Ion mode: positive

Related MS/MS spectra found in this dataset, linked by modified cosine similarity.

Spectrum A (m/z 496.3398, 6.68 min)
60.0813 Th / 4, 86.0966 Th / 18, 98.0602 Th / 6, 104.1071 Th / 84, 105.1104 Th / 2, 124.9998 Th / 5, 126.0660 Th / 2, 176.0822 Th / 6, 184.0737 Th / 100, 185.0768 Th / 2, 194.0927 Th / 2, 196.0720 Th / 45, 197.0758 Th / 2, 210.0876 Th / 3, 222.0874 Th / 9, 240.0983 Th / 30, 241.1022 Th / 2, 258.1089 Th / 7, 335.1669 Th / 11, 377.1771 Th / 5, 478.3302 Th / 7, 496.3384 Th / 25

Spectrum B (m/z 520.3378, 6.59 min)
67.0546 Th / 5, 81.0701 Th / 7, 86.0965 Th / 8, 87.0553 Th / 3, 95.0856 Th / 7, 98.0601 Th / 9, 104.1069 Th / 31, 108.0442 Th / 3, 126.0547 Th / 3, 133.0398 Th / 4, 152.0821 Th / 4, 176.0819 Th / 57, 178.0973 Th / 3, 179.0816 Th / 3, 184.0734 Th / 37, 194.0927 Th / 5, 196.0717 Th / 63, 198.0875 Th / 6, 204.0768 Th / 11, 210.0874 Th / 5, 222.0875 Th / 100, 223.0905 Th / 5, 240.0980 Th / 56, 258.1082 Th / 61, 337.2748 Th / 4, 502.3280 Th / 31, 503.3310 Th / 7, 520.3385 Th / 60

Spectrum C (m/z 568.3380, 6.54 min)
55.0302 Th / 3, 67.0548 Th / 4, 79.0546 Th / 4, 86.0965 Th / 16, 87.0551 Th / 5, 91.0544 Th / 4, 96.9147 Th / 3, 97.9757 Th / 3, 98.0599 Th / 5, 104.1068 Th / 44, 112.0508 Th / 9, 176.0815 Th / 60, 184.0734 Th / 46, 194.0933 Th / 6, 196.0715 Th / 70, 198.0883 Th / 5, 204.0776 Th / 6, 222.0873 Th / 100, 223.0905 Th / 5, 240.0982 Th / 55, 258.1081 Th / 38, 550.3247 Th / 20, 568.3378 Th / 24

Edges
C vs A: delta m/z 71.9981, +C6
B vs A: delta m/z 23.9980, +C2

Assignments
A: Level 3: LPC 16:0 | C24H50NO7P | [M+H]+.
C: Level 3: LPC 22:6 | C30H50NO7P | [M+H]+.
B: Main product ions: 502.3280 C26H49NO6P+, 184.0734 C5H15NO4P+, 104.1069 C5H14NO+, 98.0601 C5H8NO+. Level 3: LPC 18:2 | C26H50NO7P | [M+H]+.
